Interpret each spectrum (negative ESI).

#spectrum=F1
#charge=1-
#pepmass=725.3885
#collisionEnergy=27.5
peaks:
	61.9883/334
	78.9591/864 (O3P-)
	96.9696/156 (H2O4P-)
	152.9958/247 (C3H6O5P-)
	171.1027/706 (C9H15O3-)
	209.1181/134 (C12H17O3-)
	241.0118/320 (C6H10O8P-)
	255.2328/668 (C16H31O2-)
	391.2248/82 (C19H36O6P-)
	725.3881/999 (C34H62O14P- precursor)
Annotation: Ion formula C34H62O14P-; adduct and structure open. Class: Glycerophospholipids. (p = 0.99).

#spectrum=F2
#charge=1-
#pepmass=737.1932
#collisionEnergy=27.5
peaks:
	108.0217/708 (C6H4O2-•)
	109.0298/125 (C6H5O2-)
	137.0245/228 (C7H5O3-)
	151.0401/112 (C8H7O3-)
	152.0115/559 (C7H4O4-•)
	153.0194/256 (C7H5O4-)
	285.0615/999 (C12H13O8-)
	286.0647/66
	299.0771/38
Annotation: Formula only (level 4): C33H38O19, [M-H]-.

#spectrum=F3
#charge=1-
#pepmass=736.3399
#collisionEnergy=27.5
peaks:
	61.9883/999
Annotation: Level 4: C33H54NO17-.

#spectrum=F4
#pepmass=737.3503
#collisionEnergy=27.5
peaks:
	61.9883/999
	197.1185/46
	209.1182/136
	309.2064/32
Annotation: Not annotated.

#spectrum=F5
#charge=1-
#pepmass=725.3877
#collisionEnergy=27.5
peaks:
	61.9883/97
	78.9590/662 (O3P-)
	96.9697/137 (H2O4P-)
	152.9958/264 (C3H6O5P-)
	171.1026/633 (C9H15O3-)
	209.1183/224 (C12H17O3-)
	241.0120/289 (C6H10O8P-)
	255.2329/723 (C16H31O2-)
	391.2248/74 (C19H36O6P-)
	725.3904/999 (C34H62O14P- precursor)
Annotation: Ion formula C34H62O14P-; adduct and structure open. (p = 0.99).

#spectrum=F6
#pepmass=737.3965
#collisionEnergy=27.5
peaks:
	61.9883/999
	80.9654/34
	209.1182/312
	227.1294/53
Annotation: No confident match or formula.

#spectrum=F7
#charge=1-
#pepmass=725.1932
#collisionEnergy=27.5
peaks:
	57.0345/59 (C3H5O-)
	93.0346/93 (C6H5O-)
	125.0245/999 (C6H5O3-)
	149.0245/133 (C8H5O3-)
	173.0454/48 (C7H9O5-)
	191.0561/461 (C7H11O6-)
	225.0404/73 (C10H9O6-)
	287.0774/123 (C12H15O8-)
	337.0924/110 (C16H17O8-)
	387.0935/85 (C16H19O11-)
Annotation: Tentative composition C32H37O19-. (p = 0.57).

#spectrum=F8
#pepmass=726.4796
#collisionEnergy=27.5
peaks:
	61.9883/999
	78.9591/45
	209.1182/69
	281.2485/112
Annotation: Unassigned.

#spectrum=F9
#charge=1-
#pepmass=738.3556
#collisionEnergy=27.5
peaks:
	61.9883/999
	209.1181/111 (C12H17O3-)
	293.2123/74 (C18H29O3-)
Annotation: Precursor ion composition C33H56NO17-; no structure assigned.

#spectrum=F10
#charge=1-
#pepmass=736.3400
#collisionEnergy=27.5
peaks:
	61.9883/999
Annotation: Level 4: C33H54NO17-.

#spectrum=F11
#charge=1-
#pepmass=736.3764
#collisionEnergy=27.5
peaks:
	61.9883/999
	209.1181/55 (C12H17O3-)
Annotation: Formula only (level 4): ion C34H58NO16-; adduct uncertain.

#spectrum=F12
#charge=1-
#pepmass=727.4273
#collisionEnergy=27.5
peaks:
	59.0138/334 (C2H3O2-)
	61.9883/104
	71.0139/45 (C3H3O2-)
	169.1235/325 (C10H17O2-)
	171.1027/861 (C9H15O3-)
	172.1063/52
	213.1127/46 (C11H17O4-)
	277.2170/324 (C18H29O2-)
	709.4148/46
	727.4273/999 (C38H63O13- precursor)
Annotation: Ion formula C38H63O13-; adduct and structure open. (p = 0.91).

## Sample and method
Species named by the depositors: Toxicodendron succedaneum
Acquired on: Q Exactive
Data set: Reference metabolome of Toxicodendron succedaneum, several tissues, redundant spectra removed
